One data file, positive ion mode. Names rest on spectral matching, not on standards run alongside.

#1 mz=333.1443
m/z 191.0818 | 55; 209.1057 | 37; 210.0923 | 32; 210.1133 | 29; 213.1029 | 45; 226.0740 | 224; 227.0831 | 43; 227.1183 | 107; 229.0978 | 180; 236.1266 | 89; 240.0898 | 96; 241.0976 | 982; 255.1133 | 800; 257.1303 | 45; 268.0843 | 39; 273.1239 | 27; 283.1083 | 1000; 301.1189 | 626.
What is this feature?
Ion C17H21N2O5+, likely [M+H]+ of C17H20N2O5; structure open. RT 165 s.
Peak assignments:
m/z 191.0818 C10H11N2O2+
m/z 213.1029 C13H13N2O+
m/z 226.0740 C13H10N2O2+•
m/z 227.1183 C14H15N2O+
m/z 229.0978 C13H13N2O2+
m/z 241.0976 C14H13N2O2+ (C3H8O3 lost)
m/z 255.1133 C15H15N2O2+ (C2H6O3 lost)
m/z 283.1083 C16H15N2O3+ (CH6O2 lost)
m/z 301.1189 C16H17N2O4+ (CH4O lost)

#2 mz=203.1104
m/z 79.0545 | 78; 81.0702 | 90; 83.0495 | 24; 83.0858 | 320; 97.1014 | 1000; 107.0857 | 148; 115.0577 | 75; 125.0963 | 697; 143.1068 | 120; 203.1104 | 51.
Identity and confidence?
Best ion formula, uncertain: C10H19O2S+. RT 148 s.
Peak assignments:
m/z 79.0545 C6H7+
m/z 81.0702 C6H9+
m/z 83.0858 C6H11+
m/z 97.1014 C7H13+
m/z 107.0857 C8H11+ (C2H8O2S lost)
m/z 115.0577 C6H11S+ (C4H8O2 lost)
m/z 125.0963 C8H13O+ (C2H6OS lost)
m/z 143.1068 C8H15O2+ (C2H4S lost)
m/z 203.1104 C10H19O2S+ (precursor)

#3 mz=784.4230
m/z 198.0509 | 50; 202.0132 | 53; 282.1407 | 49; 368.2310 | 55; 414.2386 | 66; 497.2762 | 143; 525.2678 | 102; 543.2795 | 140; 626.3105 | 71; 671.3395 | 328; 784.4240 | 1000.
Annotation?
Ion C37H59N7NaO10+, likely [M+Na]+ of C37H59N7O10; structure open. This ion alone may not settle the call. RT 158 s.
Peak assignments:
m/z 282.1407 C8H20N5O6+
m/z 784.4240 C37H59N7NaO10+ (precursor)

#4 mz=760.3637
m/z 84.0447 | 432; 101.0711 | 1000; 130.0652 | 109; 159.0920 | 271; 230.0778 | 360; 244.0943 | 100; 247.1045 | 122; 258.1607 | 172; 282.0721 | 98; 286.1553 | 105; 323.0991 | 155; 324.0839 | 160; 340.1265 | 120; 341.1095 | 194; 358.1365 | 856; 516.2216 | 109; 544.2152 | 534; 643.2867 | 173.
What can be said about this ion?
Ion C34H50N9O11+, likely [M+H]+ of C34H49N9O11; structure open. Likely class: Polypeptides. RT 139 s.
Peak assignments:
m/z 84.0447 C4H6NO+
m/z 101.0711 C4H9N2O+
m/z 130.0652 C9H8N+
m/z 159.0920 C10H11N2+
m/z 258.1607 C15H20N3O+
m/z 282.0721 C11H12N3O6+
m/z 286.1553 C16H20N3O2+
m/z 544.2152 C24H30N7O8+
Chance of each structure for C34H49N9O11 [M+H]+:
0.20 CC(C)C(NC(=O)C(NC(=O)C(Cc1c[nH]c2ccccc12)NC(=O)C(CCC(N)=O)NC(=O)C(CC(=O)O)NC(=O)C(N)CC(N)=O)C(C)C)C(=O)O (in silico)
0.80 other

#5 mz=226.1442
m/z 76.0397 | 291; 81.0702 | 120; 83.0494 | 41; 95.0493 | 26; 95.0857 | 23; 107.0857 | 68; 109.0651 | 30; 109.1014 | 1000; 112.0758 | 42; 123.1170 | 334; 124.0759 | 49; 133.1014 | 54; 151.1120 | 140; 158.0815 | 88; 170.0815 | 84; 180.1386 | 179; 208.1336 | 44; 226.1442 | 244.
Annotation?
The ion is C12H20NO3+. RT 139 s.
Peak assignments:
m/z 76.0397 C2H6NO2+
m/z 81.0702 C6H9+
m/z 83.0494 C5H7O+
m/z 107.0857 C8H11+
m/z 109.1014 C8H13+
m/z 112.0758 C6H10NO+
m/z 123.1170 C9H15+
m/z 124.0759 C7H10NO+
m/z 133.1014 C10H13+ (C2H7NO3 lost)
m/z 151.1120 C10H15O+ (C2H5NO2 lost)
m/z 158.0815 C7H12NO3+ (C5H8 lost)
m/z 170.0815 C8H12NO3+ (C4H8 lost)
m/z 180.1386 C11H18NO+ (CH2O2 lost)
m/z 208.1336 C12H18NO2+ (H2O lost)
m/z 226.1442 C12H20NO3+ (precursor)

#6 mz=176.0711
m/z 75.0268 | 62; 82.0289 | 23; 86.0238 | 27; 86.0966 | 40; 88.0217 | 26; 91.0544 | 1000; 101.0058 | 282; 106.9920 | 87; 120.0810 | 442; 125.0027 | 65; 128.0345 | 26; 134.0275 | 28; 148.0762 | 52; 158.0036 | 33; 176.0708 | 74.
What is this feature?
The ion is C10H10NO2+. RT 135 s.
Peak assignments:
m/z 91.0544 C7H7+ (C3H3NO2 lost)
m/z 120.0810 C8H10N+ (C2O2 lost)
m/z 148.0762 C9H10NO+ (CO lost)
m/z 176.0708 C10H10NO2+ (precursor)
Chance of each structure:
0.23 Phenylacetylglycine, O=C(O)CNC(=O)Cc1ccccc1 as [M+H-H2O]+
0.03 2-benzyl-1,2-oxazol-5-one, O=c1ccn(Cc2ccccc2)o1 as [M+H]+
0.74 other

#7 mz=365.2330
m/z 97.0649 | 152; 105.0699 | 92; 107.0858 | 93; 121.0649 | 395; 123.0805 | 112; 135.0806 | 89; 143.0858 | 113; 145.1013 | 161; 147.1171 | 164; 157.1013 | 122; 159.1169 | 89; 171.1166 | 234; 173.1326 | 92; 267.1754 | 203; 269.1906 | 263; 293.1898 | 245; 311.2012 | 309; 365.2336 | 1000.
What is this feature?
Ion C21H33O5+, likely [M+H]+ of C21H32O5; structure open. Likely class: Steroids and steroid derivatives. RT 151 s.
Peak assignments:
m/z 97.0649 C6H9O+
m/z 105.0699 C8H9+
m/z 107.0858 C8H11+
m/z 121.0649 C8H9O+
m/z 123.0805 C8H11O+
m/z 135.0806 C9H11O+
m/z 143.0858 C11H11+
m/z 145.1013 C11H13+
m/z 147.1171 C11H15+
m/z 157.1013 C12H13+
m/z 159.1169 C12H15+
m/z 171.1166 C13H15+
m/z 173.1326 C13H17+
m/z 267.1754 C19H23O+ (C2H10O4 lost)
m/z 269.1906 C19H25O+ (C2H8O4 lost)
m/z 293.1898 C21H25O+ (H8O4 lost)
m/z 311.2012 C21H27O2+ (3 H2O lost)
m/z 365.2336 C21H33O5+ (precursor)
Chance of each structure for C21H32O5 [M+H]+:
0.46 20alpha-Dihydrocortisol, CC12CCC(=O)C=C1CCC1C2C(O)CC2(C)C1CCC2(O)C(O)CO
0.08 CC12C(=CC(=O)CC1O)CCC1C2CCC2(C)C1CCC2(O)C(O)CO
0.46 other

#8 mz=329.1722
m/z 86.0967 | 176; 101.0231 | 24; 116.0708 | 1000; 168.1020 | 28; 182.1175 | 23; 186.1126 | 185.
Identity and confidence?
Ion C15H25N2O6+, likely [M+H]+ of C15H24N2O6; structure open. RT 138 s.
Peak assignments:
m/z 86.0967 C5H12N+
m/z 116.0708 C5H10NO2+
m/z 186.1126 C9H16NO3+
Chance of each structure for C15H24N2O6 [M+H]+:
0.16 CCC(C)C(NC(=O)CCC(=O)O)C(=O)N1CCCC1C(=O)O (in silico)
0.05 CC(C)CC(NC(=O)CC(O)C=O)C(=O)N1CCCC1C(=O)O
0.79 other

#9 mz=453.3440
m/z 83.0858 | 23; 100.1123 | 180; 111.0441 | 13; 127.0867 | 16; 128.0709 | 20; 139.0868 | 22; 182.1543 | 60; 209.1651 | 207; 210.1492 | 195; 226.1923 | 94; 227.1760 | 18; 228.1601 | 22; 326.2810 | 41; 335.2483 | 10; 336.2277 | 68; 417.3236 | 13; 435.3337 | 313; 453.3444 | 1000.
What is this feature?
The ion is C24H45N4O4+. RT 142 s.
Peak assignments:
m/z 83.0858 C6H11+
m/z 100.1123 C6H14N+
m/z 111.0441 C6H7O2+
m/z 127.0867 C6H11N2O+
m/z 128.0709 C6H10NO2+
m/z 139.0868 C7H11N2O+
m/z 182.1543 C11H20NO+
m/z 209.1651 C12H21N2O+
m/z 210.1492 C12H20NO2+
m/z 226.1923 C12H24N3O+
m/z 227.1760 C12H23N2O2+
m/z 228.1601 C12H22NO3+
m/z 326.2810 C18H36N3O2+
m/z 336.2277 C18H30N3O3+
m/z 417.3236 C24H41N4O2+ (2 H2O lost)
m/z 435.3337 C24H43N4O3+ (H2O lost)
m/z 453.3444 C24H45N4O4+ (precursor)

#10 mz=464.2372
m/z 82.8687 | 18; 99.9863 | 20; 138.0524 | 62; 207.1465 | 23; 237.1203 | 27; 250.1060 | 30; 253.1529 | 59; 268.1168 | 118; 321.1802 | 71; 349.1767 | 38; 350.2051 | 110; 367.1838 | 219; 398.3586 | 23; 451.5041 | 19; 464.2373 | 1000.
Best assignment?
Ion C21H35N3NaO7+, likely [M+Na]+ of C21H35N3O7; structure open. RT 153 s.
Peak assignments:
m/z 138.0524 C5H9NNaO2+
m/z 207.1465 C10H20N2NaO+
m/z 237.1203 C10H18N2NaO3+
m/z 250.1060 C11H17NNaO4+
m/z 253.1529 C11H22N2NaO3+
m/z 268.1168 C11H19NNaO5+
m/z 349.1767 C18H25N2O5+
m/z 350.2051 C16H29N3NaO4+
m/z 367.1838 C16H28N2NaO6+ (C5H7NO lost)
m/z 464.2373 C21H35N3NaO7+ (precursor)
Chance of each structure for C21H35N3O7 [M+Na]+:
0.17 CC(C)CC(NC(=O)CCCC(=O)O)C(=O)NC(C(=O)N1CCCC1C(=O)O)C(C)C (in silico)
0.04 COC(=O)CCC(=O)NC(CC(C)C)C(=O)NC(C(=O)N1CCCC1C(=O)O)C(C)C
0.03 CCC(C)C(NC(=O)CCCC(=O)O)C(=O)NC(C(=O)N1CCCC1C(=O)O)C(C)C (in silico)
0.76 other

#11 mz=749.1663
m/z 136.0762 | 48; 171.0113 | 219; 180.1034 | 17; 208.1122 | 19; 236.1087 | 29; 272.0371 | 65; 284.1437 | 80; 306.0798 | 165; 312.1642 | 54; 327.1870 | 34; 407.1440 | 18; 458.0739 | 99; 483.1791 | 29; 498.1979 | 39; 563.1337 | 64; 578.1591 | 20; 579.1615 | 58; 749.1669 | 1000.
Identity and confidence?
Acid Blue 9, C37H36N2O9S3, [M+H]+, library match (level 2). SMILES CCN(Cc1cccc(S(=O)(=O)[O-])c1)c1ccc(C(=C2C=CC(=[N+](CC)Cc3cccc(S(=O)(=O)O)c3)C=C2)c2ccccc2S(=O)(=O)O)cc1. RT 162 s.
Peak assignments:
m/z 136.0762 C8H10NO+
m/z 171.0113 C7H7O3S+
m/z 208.1122 C15H14N+
m/z 284.1437 C21H18N+
m/z 306.0798 C15H16NO4S+
m/z 312.1642 C16H26NO3S+
m/z 327.1870 C23H23N2+
m/z 458.0739 C22H20NO6S2+
m/z 498.1979 C30H30N2O3S+•
m/z 749.1669 C37H37N2O9S3+ (precursor)

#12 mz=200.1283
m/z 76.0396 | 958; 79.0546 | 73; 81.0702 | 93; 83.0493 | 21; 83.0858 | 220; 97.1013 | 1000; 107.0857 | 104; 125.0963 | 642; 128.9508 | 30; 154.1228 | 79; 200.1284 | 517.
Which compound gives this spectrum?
The ion is C10H18NO3+. Likely class: Carboxylic acids and derivatives. RT 170 s.
Peak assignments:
m/z 76.0396 C2H6NO2+
m/z 79.0546 C6H7+
m/z 81.0702 C6H9+
m/z 83.0858 C6H11+
m/z 97.1013 C7H13+
m/z 107.0857 C8H11+ (C2H7NO3 lost)
m/z 125.0963 C8H13O+ (C2H5NO2 lost)
m/z 154.1228 C9H16NO+ (CH2O2 lost)
m/z 200.1284 C10H18NO3+ (precursor)

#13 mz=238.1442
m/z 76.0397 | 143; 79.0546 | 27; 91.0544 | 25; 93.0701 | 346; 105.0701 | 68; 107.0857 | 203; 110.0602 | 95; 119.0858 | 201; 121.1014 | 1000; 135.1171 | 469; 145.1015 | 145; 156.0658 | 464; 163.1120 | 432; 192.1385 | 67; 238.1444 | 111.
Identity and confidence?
The ion is C13H20NO3+. Likely class: Carboxylic acids and derivatives. RT 151 s.
Peak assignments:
m/z 76.0397 C2H6NO2+
m/z 93.0701 C7H9+
m/z 105.0701 C8H9+
m/z 107.0857 C8H11+
m/z 110.0602 C6H8NO+
m/z 119.0858 C9H11+
m/z 121.1014 C9H13+
m/z 135.1171 C10H15+
m/z 145.1015 C11H13+ (C2H7NO3 lost)
m/z 156.0658 C7H10NO3+ (C6H10 lost)
m/z 163.1120 C11H15O+ (C2H5NO2 lost)
m/z 192.1385 C12H18NO+ (CH2O2 lost)
m/z 238.1444 C13H20NO3+ (precursor)

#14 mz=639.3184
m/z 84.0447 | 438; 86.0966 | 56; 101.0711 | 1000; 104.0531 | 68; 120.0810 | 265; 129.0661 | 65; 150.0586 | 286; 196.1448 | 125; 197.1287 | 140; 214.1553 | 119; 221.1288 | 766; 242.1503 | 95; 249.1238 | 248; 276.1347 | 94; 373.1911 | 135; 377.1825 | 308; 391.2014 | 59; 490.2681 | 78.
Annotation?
Ion C29H47N6O8S+, likely [M+H]+ of C29H46N6O8S; structure open. RT 144 s.
Peak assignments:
m/z 84.0447 C4H6NO+
m/z 86.0966 C5H12N+
m/z 101.0711 C4H9N2O+
m/z 104.0531 C4H10NS+
m/z 120.0810 C8H10N+
m/z 129.0661 C5H9N2O2+
m/z 150.0586 C5H12NO2S+
m/z 196.1448 C10H18N3O+
m/z 197.1287 C10H17N2O2+
m/z 214.1553 C10H20N3O2+
m/z 221.1288 C12H17N2O2+
m/z 242.1503 C11H20N3O3+
m/z 249.1238 C13H17N2O3+
m/z 276.1347 C14H18N3O3+
m/z 391.2014 C16H31N4O5S+

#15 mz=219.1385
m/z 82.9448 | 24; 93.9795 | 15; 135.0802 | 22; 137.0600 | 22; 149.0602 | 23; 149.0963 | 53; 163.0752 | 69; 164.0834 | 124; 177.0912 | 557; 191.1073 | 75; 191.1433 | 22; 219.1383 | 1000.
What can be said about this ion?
The ion is C14H19O2+. RT 153 s.
Peak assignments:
m/z 149.0602 C9H9O2+ (C5H10 lost)
m/z 149.0963 C10H13O+ (C4H6O lost)
m/z 163.0752 C10H11O2+ (C4H8 lost)
m/z 164.0834 C10H12O2+•
m/z 177.0912 C11H13O2+ (C3H6 lost)
m/z 191.1073 C12H15O2+ (C2H4 lost)
m/z 219.1383 C14H19O2+ (precursor)

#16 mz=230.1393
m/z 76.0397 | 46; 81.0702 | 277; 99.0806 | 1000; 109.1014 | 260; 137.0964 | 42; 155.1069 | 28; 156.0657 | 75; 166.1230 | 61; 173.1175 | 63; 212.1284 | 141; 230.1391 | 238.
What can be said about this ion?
The ion is C11H20NO4+. Likely class: Carboxylic acids and derivatives. RT 141 s.
Peak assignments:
m/z 76.0397 C2H6NO2+
m/z 81.0702 C6H9+
m/z 99.0806 C6H11O+
m/z 109.1014 C8H13+
m/z 137.0964 C9H13O+ (C2H7NO3 lost)
m/z 156.0657 C7H10NO3+ (C4H10O lost)
m/z 166.1230 C10H16NO+ (CH2O2 + H2O lost)
m/z 173.1175 C9H17O3+ (C2H3NO lost)
m/z 212.1284 C11H18NO3+ (H2O lost)
m/z 230.1391 C11H20NO4+ (precursor)

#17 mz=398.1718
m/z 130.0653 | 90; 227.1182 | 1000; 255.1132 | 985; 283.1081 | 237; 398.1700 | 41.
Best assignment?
Ion C21H24N3O5+, likely [M+H]+ of C21H23N3O5; structure open. RT 162 s.
Peak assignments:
m/z 130.0653 C9H8N+
m/z 227.1182 C14H15N2O+
m/z 255.1132 C15H15N2O2+
m/z 283.1081 C16H15N2O3+
m/z 398.1700 C21H24N3O5+ (precursor)

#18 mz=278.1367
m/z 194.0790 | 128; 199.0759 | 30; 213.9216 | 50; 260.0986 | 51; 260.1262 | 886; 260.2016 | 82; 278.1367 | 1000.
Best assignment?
Ion C13H21NNaO4+, likely [M+Na]+ of C13H21NO4; structure open. RT 151 s.
Peak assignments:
m/z 194.0790 C8H13NNaO3+ (C5H8O lost)
m/z 260.1262 C13H19NNaO3+ (H2O lost)
m/z 278.1367 C13H21NNaO4+ (precursor)

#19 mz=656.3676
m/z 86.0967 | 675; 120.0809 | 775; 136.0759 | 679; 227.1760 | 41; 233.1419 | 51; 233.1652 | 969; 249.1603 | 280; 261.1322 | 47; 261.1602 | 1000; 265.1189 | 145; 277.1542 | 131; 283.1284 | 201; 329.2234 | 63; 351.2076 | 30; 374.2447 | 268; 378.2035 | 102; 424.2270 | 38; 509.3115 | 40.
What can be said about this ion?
Ion C34H50N5O8+, likely [M+H]+ of C34H49N5O8; structure open. RT 152 s.
Peak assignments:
m/z 86.0967 C5H12N+
m/z 120.0809 C8H10N+
m/z 136.0759 C8H10NO+
m/z 227.1760 C12H23N2O2+
m/z 233.1652 C14H21N2O+
m/z 249.1603 C14H21N2O2+
m/z 261.1602 C15H21N2O2+
m/z 265.1189 C13H17N2O4+
m/z 277.1542 C15H21N2O3+
m/z 283.1284 C13H19N2O5+
m/z 329.2234 C20H29N2O2+
m/z 374.2447 C21H32N3O3+
m/z 378.2035 C19H28N3O5+
Chance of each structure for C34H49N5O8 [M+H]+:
0.11 CC(C)CC(NC(=O)C(N)Cc1ccccc1)C(=O)NC(CC(C)C)C(=O)NC(Cc1ccc(O)cc1)C(=O)NC(C(=O)O)C(C)O (in silico)
0.89 other

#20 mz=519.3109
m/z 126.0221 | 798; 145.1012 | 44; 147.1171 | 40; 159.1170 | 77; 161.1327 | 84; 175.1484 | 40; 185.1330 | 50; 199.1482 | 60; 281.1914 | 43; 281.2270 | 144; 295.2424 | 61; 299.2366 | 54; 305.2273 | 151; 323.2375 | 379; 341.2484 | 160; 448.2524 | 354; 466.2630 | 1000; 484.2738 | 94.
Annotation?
Ion C25H47N2O7S+, likely [M+NH4]+ of C25H43NO7S; structure open. RT 152 s.
Peak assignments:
m/z 126.0221 C2H8NO3S+
m/z 145.1012 C11H13+
m/z 159.1170 C12H15+
m/z 161.1327 C12H17+
m/z 185.1330 C14H17+
m/z 199.1482 C15H19+
m/z 281.1914 C20H25O+
m/z 281.2270 C21H29+
m/z 295.2424 C22H31+
m/z 341.2484 C23H33O2+
m/z 448.2524 C25H38NO4S+ (H9NO3 lost)
m/z 466.2630 C25H40NO5S+ (2 H2O + NH3 lost)
m/z 484.2738 C25H42NO6S+ (H2O + NH3 lost)
Chance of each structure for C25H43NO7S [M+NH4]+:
0.16 CC(CC(=O)NCCS(=O)(=O)O)C1CCC2C3C(O)CC4CC(O)CCC4(C)C3CC(O)C12C
0.12 CC(CC(=O)NCCS(=O)(=O)O)C1CCC2C3C(O)C(O)C4CC(O)CCC4(C)C3CCC12C (in silico)
0.04 CC12CCC(O)CC1CC(O)C1C2CC(O)C2(C)C(CCCC(=O)NCCS(=O)(=O)O)CCC12
0.68 other

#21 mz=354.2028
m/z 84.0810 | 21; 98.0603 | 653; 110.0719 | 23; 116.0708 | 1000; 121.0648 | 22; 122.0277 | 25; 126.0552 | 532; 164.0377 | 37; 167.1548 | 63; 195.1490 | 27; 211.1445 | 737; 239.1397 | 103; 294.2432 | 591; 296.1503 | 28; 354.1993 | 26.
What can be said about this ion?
Ion C17H28N3O5+, likely [M+H]+ of C17H27N3O5; structure open. Likely class: Carboxylic acids and derivatives. RT 140 s.
Peak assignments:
m/z 98.0603 C5H8NO+
m/z 116.0708 C5H10NO2+
m/z 126.0552 C6H8NO2+
m/z 167.1548 C10H19N2+
m/z 211.1445 C11H19N2O2+
m/z 239.1397 C12H19N2O3+
m/z 354.1993 C17H28N3O5+ (precursor)
Chance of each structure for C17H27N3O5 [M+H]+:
0.12 CCC(C)C(NC(=O)C1CCCN1C=O)C(=O)N1CCCC1C(=O)O (in silico)
0.06 CC(C)CC(NC(=O)C1CCCN1C=O)C(=O)N1CCCC1C(=O)O (in silico)
0.82 other

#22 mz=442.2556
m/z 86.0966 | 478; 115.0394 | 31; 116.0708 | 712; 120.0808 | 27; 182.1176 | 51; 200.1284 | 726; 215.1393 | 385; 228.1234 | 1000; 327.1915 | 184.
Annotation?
Ion C21H36N3O7+, likely [M+H]+ of C21H35N3O7; structure open. RT 152 s.
Peak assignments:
m/z 86.0966 C5H12N+
m/z 116.0708 C5H10NO2+
m/z 182.1176 C10H16NO2+
m/z 200.1284 C10H18NO3+
m/z 215.1393 C10H19N2O3+
m/z 228.1234 C11H18NO4+
m/z 327.1915 C16H27N2O5+
Chance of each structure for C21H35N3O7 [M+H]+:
0.07 CC(C)CC(NC(=O)CCCC(=O)O)C(=O)NC(C(=O)N1CCCC1C(=O)O)C(C)C (in silico)
0.04 CCC(C)C(NC(=O)CCCC(=O)O)C(=O)NC(C(=O)N1CCCC1C(=O)O)C(C)C (in silico)
0.04 COC(=O)CCC(=O)NC(CC(C)C)C(=O)NC(C(=O)N1CCCC1C(=O)O)C(C)C
0.85 other

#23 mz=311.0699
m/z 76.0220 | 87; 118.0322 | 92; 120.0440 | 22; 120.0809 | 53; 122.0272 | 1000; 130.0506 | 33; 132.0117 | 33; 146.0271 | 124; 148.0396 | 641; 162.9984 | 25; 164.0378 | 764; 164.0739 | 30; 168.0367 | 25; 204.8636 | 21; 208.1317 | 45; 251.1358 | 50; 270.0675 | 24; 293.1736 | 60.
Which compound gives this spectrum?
Ion C13H15N2O5S+, likely [M+H]+ of C13H14N2O5S; structure open. Likely class: Carboxylic acids and derivatives. RT 141 s.
Peak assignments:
m/z 76.0220 C2H6NS+
m/z 118.0322 C4H8NOS+
m/z 120.0809 C8H10N+
m/z 122.0272 C3H8NO2S+
m/z 146.0271 C5H8NO2S+
m/z 148.0396 C8H6NO2+
m/z 164.0378 C5H10NO3S+

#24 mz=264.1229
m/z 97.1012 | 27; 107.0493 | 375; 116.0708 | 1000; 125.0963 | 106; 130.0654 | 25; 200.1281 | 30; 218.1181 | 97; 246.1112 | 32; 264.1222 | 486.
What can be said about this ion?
Ion C14H18NO4+, likely [M+H]+ of C14H17NO4; structure open. RT 140 s.
Peak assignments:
m/z 107.0493 C7H7O+
m/z 116.0708 C5H10NO2+
m/z 125.0963 C8H13O+
m/z 218.1181 C13H16NO2+ (CH2O2 lost)
m/z 264.1222 C14H18NO4+ (precursor)
Chance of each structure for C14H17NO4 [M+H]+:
0.21 O=C(O)C1CCCN1C(=O)CCc1ccc(O)cc1 (in silico)
0.79 other

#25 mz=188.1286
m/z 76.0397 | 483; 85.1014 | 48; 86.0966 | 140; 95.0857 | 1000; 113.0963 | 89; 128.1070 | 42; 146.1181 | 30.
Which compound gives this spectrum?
Ion C9H18NO3+, likely [M+H]+ of C9H17NO3; structure open. RT 160 s.
Peak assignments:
m/z 76.0397 C2H6NO2+
m/z 85.1014 C6H13+
m/z 86.0966 C5H12N+
m/z 95.0857 C7H11+ (C2H7NO3 lost)
m/z 113.0963 C7H13O+ (C2H5NO2 lost)
m/z 128.1070 C7H14NO+ (C2H4O2 lost)
Chance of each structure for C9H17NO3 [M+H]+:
0.46 N-Heptanoylglycine, CCCCCCC(=O)NCC(=O)O
0.14 4-methylhexanoylglycine, CCC(C)CCC(=O)NCC(=O)O
0.04 CC(C)CCCC(=O)NCC(=O)O (in silico)
0.36 other

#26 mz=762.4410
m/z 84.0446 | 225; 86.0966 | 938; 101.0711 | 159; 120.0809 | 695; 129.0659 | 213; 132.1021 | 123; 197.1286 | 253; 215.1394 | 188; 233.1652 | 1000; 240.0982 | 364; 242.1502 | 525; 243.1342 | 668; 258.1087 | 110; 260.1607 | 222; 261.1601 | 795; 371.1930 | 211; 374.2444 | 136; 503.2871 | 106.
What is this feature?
Ion C37H60N7O10+, likely [M+H]+ of C37H59N7O10; structure open. RT 157 s.
Peak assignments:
m/z 84.0446 C4H6NO+
m/z 86.0966 C5H12N+
m/z 101.0711 C4H9N2O+
m/z 120.0809 C8H10N+
m/z 129.0659 C5H9N2O2+
m/z 132.1021 C6H14NO2+
m/z 197.1286 C10H17N2O2+
m/z 215.1394 C10H19N2O3+
m/z 233.1652 C14H21N2O+
m/z 240.0982 C10H14N3O4+
m/z 242.1502 C11H20N3O3+
m/z 243.1342 C11H19N2O4+
m/z 258.1087 C10H16N3O5+
m/z 260.1607 C11H22N3O4+
m/z 261.1601 C15H21N2O2+
m/z 374.2444 C21H32N3O3+

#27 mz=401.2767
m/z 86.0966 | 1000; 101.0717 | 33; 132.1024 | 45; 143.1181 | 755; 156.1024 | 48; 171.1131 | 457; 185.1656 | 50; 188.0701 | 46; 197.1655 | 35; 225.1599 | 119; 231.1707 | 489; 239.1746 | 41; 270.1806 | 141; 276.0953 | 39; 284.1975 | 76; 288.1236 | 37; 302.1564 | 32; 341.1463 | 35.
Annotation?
Ion C19H37N4O5+, likely [M+H]+ of C19H36N4O5; structure open. RT 140 s.
Peak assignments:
m/z 86.0966 C5H12N+
m/z 132.1024 C6H14NO2+
m/z 143.1181 C7H15N2O+
m/z 156.1024 C8H14NO2+
m/z 171.1131 C8H15N2O2+
m/z 185.1656 C10H21N2O+
m/z 188.0701 C11H10NO2+
m/z 225.1599 C12H21N2O2+
m/z 231.1707 C11H23N2O3+
m/z 270.1806 C13H24N3O3+
m/z 284.1975 C14H26N3O3+

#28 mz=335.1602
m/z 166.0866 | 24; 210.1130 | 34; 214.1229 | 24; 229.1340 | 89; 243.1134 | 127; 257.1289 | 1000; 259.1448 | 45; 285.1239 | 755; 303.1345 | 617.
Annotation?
Ion C17H23N2O5+, likely [M+H]+ of C17H22N2O5; structure open. RT 168 s.
Peak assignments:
m/z 229.1340 C14H17N2O+
m/z 243.1134 C14H15N2O2+ (C3H8O3 lost)
m/z 257.1289 C15H17N2O2+ (C2H6O3 lost)
m/z 259.1448 C15H19N2O2+ (C2H4O3 lost)
m/z 285.1239 C16H17N2O3+ (CH6O2 lost)
m/z 303.1345 C16H19N2O4+ (CH4O lost)

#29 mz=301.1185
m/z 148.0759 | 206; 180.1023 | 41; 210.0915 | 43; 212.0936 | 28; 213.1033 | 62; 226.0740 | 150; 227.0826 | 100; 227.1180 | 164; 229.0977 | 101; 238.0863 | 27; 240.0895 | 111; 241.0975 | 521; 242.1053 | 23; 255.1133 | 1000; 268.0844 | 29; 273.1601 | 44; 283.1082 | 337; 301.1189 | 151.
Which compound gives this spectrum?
The ion is C16H17N2O4+. RT 164 s.
Peak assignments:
m/z 148.0759 C9H10NO+
m/z 180.1023 C10H14NO2+
m/z 210.0915 C14H12NO+ (C2H5NO3 lost)
m/z 213.1033 C13H13N2O+ (C3H4O3 lost)
m/z 226.0740 C13H10N2O2+•
m/z 227.0826 C13H11N2O2+ (C3H6O2 lost)
m/z 227.1180 C14H15N2O+ (C2H2O3 lost)
m/z 229.0977 C13H13N2O2+ (C3H4O2 lost)
m/z 240.0895 C14H12N2O2+•
m/z 241.0975 C14H13N2O2+ (C2H4O2 lost)
m/z 255.1133 C15H15N2O2+ (CH2O2 lost)
m/z 283.1082 C16H15N2O3+ (H2O lost)
m/z 301.1189 C16H17N2O4+ (precursor)

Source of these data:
Organism: Mus musculus
MS platform: Q Exactive
Study design: Fecal metabolomics of mice on normal chow or high-fat diet, given a bile salt hydrolase (BSH) treatment, an inactive BSH control, or a vehicle. The design tests how BSH activity and diet change the fecal metabolome.
Preparation in this study: Fecal extracts analysed by untargeted LC-MS/MS on a Q Exactive.
Run details: medium: high-fat diet; treatment: BSH active (BSH+); material: feces
Project: BSH diet mouse fecal QE
Tags: bile, bile salt hydrolase, diet, fecal
MassIVE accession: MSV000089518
